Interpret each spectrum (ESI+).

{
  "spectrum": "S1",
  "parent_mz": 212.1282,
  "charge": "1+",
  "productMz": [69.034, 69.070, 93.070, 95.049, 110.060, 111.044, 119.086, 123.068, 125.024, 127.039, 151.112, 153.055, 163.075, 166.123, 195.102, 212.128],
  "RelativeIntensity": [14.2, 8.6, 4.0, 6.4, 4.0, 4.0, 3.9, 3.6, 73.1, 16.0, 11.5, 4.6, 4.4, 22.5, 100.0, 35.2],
  "ann": ["C4H5O+", "C5H9+", "", "C6H7O+", "C6H8NO+", "", "", "", "C6H5O3+ (loss of C5H13N)", "C6H7O3+ (loss of C5H11N)", "C10H15O+ (loss of CH3NO2)", "C8H9O3+ (loss of C3H9N)", "C10H11O2+ (loss of CH7NO)", "C10H16NO+ (loss of CH2O2)", "C11H15O3+ (loss of NH3)", "C11H18NO3+ precursor"]
}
C11H18NO3+; most likely C11H17NO3 as [M+H]+. No structure assigned. Likely class: Pyrans. Elutes at 8.0 min.

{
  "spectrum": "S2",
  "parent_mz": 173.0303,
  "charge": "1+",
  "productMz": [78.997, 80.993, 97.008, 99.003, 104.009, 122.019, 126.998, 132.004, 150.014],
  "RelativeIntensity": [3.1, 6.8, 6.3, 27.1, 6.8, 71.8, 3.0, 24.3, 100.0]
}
Not annotated. Elutes at 9.0 min.

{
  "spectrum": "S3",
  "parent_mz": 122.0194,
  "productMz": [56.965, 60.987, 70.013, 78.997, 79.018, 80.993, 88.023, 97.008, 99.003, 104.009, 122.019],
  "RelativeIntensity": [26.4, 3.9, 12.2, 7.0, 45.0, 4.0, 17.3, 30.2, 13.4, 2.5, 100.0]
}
No confident match or formula. Elutes at 9.9 min.

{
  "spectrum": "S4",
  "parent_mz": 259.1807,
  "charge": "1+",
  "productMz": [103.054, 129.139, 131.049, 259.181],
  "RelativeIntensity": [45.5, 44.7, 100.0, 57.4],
  "ann": ["C8H7+", "C7H17N2+", "C9H7O+", "C16H23N2O+ precursor"]
}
C16H23N2O+; most likely C16H22N2O as [M+H]+. No structure assigned. Likely class: Cinnamic acids and derivatives. Elutes at 11.0 min.
Possible structures for C16H22N2O [M+H]+ (probability): CC1CN(C(=O)C=Cc2ccccc2)C(C)CN1C, p=0.35 | not listed, p=0.65

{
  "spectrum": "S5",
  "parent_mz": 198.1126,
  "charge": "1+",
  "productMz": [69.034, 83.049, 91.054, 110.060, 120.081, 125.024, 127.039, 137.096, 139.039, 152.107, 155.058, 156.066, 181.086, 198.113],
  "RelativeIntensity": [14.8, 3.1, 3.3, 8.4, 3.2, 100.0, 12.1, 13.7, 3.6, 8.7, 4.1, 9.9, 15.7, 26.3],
  "ann": ["C4H5O+", "", "", "C6H8NO+ (loss of C4H8O2)", "", "C6H5O3+ (loss of C4H11N)", "C6H7O3+ (loss of C4H9N)", "C9H13O+ (loss of CH3NO2)", "", "C9H14NO+ (loss of CH2O2)", "", "C7H10NO3+ (loss of C3H6)", "C10H13O3+ (loss of NH3)", "C10H16NO3+ precursor"]
}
The ion is C10H16NO3+. Likely class: Pyrans. Possibly formed in the source. Elutes at 13.0 min.

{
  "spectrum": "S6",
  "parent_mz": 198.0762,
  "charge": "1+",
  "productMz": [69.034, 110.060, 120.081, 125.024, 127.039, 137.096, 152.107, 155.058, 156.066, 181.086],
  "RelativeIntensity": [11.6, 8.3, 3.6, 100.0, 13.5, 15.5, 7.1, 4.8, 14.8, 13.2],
  "ann": ["C4H5O+", "C6H8NO+ (loss of C3H4O3)", "C8H10N+ (loss of CH2O4)", "C6H5O3+ (loss of C3H7NO)", "C6H7O3+ (loss of C3H5NO)", "", "", "", "C7H10NO3+ (loss of C2H2O)", ""]
}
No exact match. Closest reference: N-[1-(4-methoxy-6-oxopyran-2-yl)-2-methylpropyl]acetamide, COc1cc(C(NC(C)=O)C(C)C)oc(=O)c1 ([M+H]+ 240.1230), shifted by -42.0470 (-C3H6). Ion C9H12NO4+, neutral C9H11NO4. Treat the relationship as a lead only. Elutes at 13.0 min.

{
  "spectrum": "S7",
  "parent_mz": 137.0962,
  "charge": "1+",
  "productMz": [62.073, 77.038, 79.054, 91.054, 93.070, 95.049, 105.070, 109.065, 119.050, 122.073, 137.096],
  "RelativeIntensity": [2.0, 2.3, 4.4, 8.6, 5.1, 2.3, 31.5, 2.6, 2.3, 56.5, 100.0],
  "ann": ["", "C6H5+ (loss of C3H8O)", "C6H7+ (loss of C3H6O)", "C7H7+ (loss of C2H6O)", "C7H9+ (loss of C2H4O)", "C6H7O+ (loss of C3H6)", "C8H9+ (loss of CH4O)", "C7H9O+ (loss of C2H4)", "", "C8H10O+•", "C9H13O+ precursor"]
}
The ion is C9H13O+. Likely class: Phenol ethers. Possibly formed in the source. Elutes at 13.1 min.

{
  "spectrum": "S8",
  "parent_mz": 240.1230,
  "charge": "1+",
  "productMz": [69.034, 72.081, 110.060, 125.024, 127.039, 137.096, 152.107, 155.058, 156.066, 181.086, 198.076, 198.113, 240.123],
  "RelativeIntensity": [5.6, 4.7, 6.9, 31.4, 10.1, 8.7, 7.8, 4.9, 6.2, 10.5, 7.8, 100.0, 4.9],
  "ann": ["C4H5O+", "C4H10N+", "C6H8NO+", "C6H5O3+", "C6H7O3+", "C9H13O+", "C9H14NO+ (loss of C3H4O3)", "", "C7H10NO3+ (loss of C5H8O)", "C10H13O3+ (loss of C2H5NO)", "C9H12NO4+ (loss of C3H6)", "C10H16NO3+ (loss of C2H2O)", "C12H18NO4+ precursor"]
}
[M+H]+ of N-[1-(4-methoxy-6-oxopyran-2-yl)-2-methylpropyl]acetamide (C12H17NO4); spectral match. COc1cc(C(NC(C)=O)C(C)C)oc(=O)c1. Class: Pyrans. Elutes at 13.3 min.

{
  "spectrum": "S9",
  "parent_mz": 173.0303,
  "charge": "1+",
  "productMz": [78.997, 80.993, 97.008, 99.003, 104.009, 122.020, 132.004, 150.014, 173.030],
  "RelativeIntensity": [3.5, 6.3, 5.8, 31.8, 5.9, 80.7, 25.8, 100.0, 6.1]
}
No annotation. Elutes at 14.6 min.

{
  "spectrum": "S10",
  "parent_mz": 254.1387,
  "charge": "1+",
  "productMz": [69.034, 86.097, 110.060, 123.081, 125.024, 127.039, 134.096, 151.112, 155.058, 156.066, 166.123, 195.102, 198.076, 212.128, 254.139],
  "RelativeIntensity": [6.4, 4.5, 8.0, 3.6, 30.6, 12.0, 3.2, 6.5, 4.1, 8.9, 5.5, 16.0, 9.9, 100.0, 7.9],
  "ann": ["C4H5O+", "C5H12N+", "C6H8NO+", "C8H11O+", "C6H5O3+", "C6H7O3+", "C9H12N+", "C10H15O+", "", "C7H10NO3+ (loss of C6H10O)", "C10H16NO+ (loss of C3H4O3)", "C11H15O3+ (loss of C2H5NO)", "C9H12NO4+ (loss of C4H8)", "C11H18NO3+ (loss of C2H2O)", "C13H20NO4+ precursor"]
}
Level 2: N-[1-(4-methoxy-6-oxopyran-2-yl)-2-methylbutyl]acetamide | C13H19NO4 | [M+H]+ | CCC(C)C(NC(C)=O)c1cc(OC)cc(=O)o1. (Pyrans). Elutes at 15.3 min.

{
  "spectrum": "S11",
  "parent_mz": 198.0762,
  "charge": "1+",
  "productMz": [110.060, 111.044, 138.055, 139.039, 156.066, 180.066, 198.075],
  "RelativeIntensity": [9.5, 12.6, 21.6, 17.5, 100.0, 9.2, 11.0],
  "ann": ["C6H8NO+ (loss of C3H4O3)", "C6H7O2+ (loss of C3H5NO2)", "C7H8NO2+ (loss of C2H4O2)", "C7H7O3+ (loss of C2H5NO)", "C7H10NO3+ (loss of C2H2O)", "C9H10NO3+ (loss of H2O)", "C9H12NO4+ precursor"]
}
C9H12NO4+; most likely C9H11NO4 as [M+H]+. No structure assigned. Elutes at 15.3 min.
Possible structures for C9H11NO4 [M+H]+ (probability): N-(2,6-dihydroxy-4-methoxyphenyl)acetamide, COc1cc(O)c(NC(C)=O)c(O)c1, p=0.31 | not listed, p=0.69

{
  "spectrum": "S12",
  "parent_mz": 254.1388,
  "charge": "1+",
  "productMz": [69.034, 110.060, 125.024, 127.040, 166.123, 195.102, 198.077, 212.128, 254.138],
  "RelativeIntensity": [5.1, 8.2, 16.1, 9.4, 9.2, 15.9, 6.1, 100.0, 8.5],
  "ann": ["C4H5O+", "C6H8NO+", "C6H5O3+", "C6H7O3+", "C10H16NO+ (loss of C3H4O3)", "C11H15O3+ (loss of C2H5NO)", "C9H12NO4+ (loss of C4H8)", "C11H18NO3+ (loss of C2H2O)", "C13H20NO4+ precursor"]
}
[M+H]+, C13H19NO4, CCC(C)C(NC(C)=O)c1cc(OC)cc(=O)o1, N-[1-(4-methoxy-6-oxopyran-2-yl)-2-methylbutyl]acetamide [level 2]. Belongs to Pyrans. Elutes at 15.7 min.

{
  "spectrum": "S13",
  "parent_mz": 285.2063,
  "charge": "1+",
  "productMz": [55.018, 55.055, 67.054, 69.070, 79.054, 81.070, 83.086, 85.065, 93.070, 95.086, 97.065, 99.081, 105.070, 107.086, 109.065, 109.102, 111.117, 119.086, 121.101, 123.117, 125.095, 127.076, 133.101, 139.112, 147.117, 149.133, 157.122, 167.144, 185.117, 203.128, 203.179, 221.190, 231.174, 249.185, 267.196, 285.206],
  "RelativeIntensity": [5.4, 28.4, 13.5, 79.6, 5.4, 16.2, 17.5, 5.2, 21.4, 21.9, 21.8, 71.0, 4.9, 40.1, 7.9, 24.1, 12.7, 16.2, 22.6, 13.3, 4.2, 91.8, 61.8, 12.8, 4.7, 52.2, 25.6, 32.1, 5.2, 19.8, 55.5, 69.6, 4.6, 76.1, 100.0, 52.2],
  "ann": ["C3H3O+", "C4H7+", "C5H7+", "C5H9+", "C6H7+", "C6H9+", "C6H11+", "C5H9O+", "C7H9+", "C7H11+", "C6H9O+", "C6H11O+", "C8H9+", "C8H11+", "C7H9O+", "C8H13+", "C8H15+", "C9H11+", "C9H13+", "C9H15+", "", "C7H11O2+", "C10H13+", "C9H15O+", "C11H15+", "C11H17+", "C9H17O2+", "C11H19O+", "C10H17O3+", "C10H19O4+ (loss of C6H10)", "C15H23+ (loss of CH6O4)", "C15H25O+ (loss of CH2O2 + H2O)", "C16H23O+ (loss of 3 H2O)", "C16H25O2+ (loss of 2 H2O)", "C16H27O3+ (loss of H2O)", "C16H29O4+ precursor"]
}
The ion is C16H29O4+. Elutes at 16.8 min.

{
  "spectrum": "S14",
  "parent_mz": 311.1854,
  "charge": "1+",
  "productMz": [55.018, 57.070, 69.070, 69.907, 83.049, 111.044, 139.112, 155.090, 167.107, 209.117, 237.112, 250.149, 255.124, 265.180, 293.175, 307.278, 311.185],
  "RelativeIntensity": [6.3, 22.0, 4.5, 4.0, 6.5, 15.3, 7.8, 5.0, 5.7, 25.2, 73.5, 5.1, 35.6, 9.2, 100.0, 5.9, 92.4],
  "ann": ["C3H3O+", "C4H9+", "C5H9+", "", "C5H7O+", "C6H7O2+", "C9H15O+", "", "C10H15O2+", "C12H17O3+", "C13H17O4+ (loss of C4H10O)", "", "C13H19O5+ (loss of C4H8)", "C16H25O3+ (loss of CH2O2)", "C17H25O4+ (loss of H2O)", "", "C17H27O5+ precursor"]
}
C17H27O5+; most likely C17H26O5 as [M+H]+. No structure assigned. Elutes at 17.4 min.

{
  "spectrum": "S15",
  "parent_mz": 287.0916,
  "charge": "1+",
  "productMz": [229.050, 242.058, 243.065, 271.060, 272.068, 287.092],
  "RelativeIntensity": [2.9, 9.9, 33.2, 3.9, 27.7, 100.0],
  "ann": ["C13H9O4+ (loss of C3H6O)", "C14H10O4+•", "C14H11O4+ (loss of C2H4O)", "C15H11O5+ (loss of CH4)", "C15H12O5+•", "C16H15O5+ precursor"]
}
C16H15O5+; most likely C16H14O5 as [M+H]+. No structure assigned. Elutes at 17.6 min.
Possible structures for C16H14O5 [M+H]+ (probability): Heminigerone, COc1cc(OC)c2c(O)c3c(=O)cc(C)oc3cc2c1, p=0.27 | Flavasperone, COc1cc(OC)c2c(c1)cc(O)c1c(=O)cc(C)oc12, p=0.20 | Lichexanthone, COc1cc(C)c2c(=O)c3c(O)cc(OC)cc3oc2c1, p=0.08 | 1-hydroxy-6,8-dimethoxy-3-methylxanthone, COc1cc(OC)c2c(=O)c3c(O)cc(C)cc3oc2c1, p=0.06 | 5-hydroxy-8,10-dimethoxy-3-methylbenzo[f]chromen-1-one, COc1cc(OC)c2c(c1)cc(O)c1oc(C)cc(=O)c12, p=0.03 | not listed, p=0.36

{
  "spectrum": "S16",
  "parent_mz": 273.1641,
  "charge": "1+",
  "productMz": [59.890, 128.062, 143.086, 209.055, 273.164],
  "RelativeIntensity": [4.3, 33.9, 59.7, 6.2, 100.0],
  "ann": ["", "C10H8+•", "C11H11+", "", "C21H21+ precursor"]
}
The ion is C21H21+. Elutes at 18.4 min.

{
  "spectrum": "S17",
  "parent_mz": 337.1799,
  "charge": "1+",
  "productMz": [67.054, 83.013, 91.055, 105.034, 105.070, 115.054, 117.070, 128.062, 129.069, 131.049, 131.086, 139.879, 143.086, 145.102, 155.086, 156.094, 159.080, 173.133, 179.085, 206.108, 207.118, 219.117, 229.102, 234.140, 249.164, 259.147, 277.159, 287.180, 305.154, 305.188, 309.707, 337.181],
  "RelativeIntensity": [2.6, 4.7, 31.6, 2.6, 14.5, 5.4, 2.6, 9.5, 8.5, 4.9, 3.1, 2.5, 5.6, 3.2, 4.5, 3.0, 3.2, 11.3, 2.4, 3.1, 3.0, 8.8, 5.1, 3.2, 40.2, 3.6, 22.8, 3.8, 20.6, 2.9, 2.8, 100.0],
  "ann": ["C5H7+", "C4H3O2+", "C7H7+", "C7H5O+", "C8H9+", "C9H7+", "C9H9+", "C10H8+•", "C10H9+", "C9H7O+", "C10H11+", "", "C11H11+", "C11H13+", "C12H11+", "", "", "C13H17+", "C14H11+", "", "C16H15+", "C17H15+", "", "", "C19H21+ (loss of C3H4O3)", "", "C20H21O+ (loss of C2H4O2)", "", "C21H21O2+ (loss of CH4O)", "", "", "C22H25O3+ precursor"]
}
The ion is C22H25O3+. Elutes at 18.5 min.

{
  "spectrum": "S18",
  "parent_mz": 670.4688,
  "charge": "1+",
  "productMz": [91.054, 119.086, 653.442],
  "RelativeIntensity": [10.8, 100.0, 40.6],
  "ann": ["C7H7+", "C9H11+", "C40H61O7+ (loss of NH3)"]
}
Tentative composition C40H64NO7+. Elutes at 21.3 min.

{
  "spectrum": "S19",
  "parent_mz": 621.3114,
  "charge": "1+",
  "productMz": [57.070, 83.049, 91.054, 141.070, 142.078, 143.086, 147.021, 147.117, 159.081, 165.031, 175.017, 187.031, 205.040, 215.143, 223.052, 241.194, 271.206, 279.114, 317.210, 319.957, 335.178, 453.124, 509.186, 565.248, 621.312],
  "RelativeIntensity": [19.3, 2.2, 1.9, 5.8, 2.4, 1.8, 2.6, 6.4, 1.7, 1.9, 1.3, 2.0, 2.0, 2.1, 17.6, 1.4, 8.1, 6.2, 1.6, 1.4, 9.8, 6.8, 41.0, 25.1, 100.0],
  "ann": ["C4H9+", "C5H7O+", "C7H7+", "C11H9+", "", "C11H11+", "C5H8O3P+", "C11H15+", "C11H11O+", "C5H10O4P+", "", "", "C4H15O5P2+", "C15H19O+", "C11H12O3P+", "", "C19H27O+", "C15H20O3P+", "", "", "C19H28O3P+", "C21H27O7P2+", "C25H35O7P2+", "C29H43O7P2+ (loss of C4H8)", "C33H51O7P2+ precursor"]
}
C33H51O7P2+; most likely C33H50O7P2 as [M+H]+. No structure assigned. Elutes at 21.9 min.
Possible structures for C33H50O7P2 [M+H]+ (probability): CC(C)(C)c1ccc(OP2OCC3(CO2)COP(=O)(Oc2ccc(C(C)(C)C)cc2C(C)(C)C)OC3)c(C(C)(C)C)c1, p=0.30 | CC(C)(C)c1ccc(OP2(=O)OCC3(CO2)COP(=O)(c2ccc(C(C)(C)C)cc2C(C)(C)C)OC3)c(C(C)(C)C)c1 (in silico), p=0.03 | not listed, p=0.67

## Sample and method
Sample origin: Camellia sinensis
Instrument: Thermo Q-Exactive Focus
Study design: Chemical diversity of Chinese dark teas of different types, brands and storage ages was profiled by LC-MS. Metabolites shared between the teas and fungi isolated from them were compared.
Material: dark tea leaves
Dataset: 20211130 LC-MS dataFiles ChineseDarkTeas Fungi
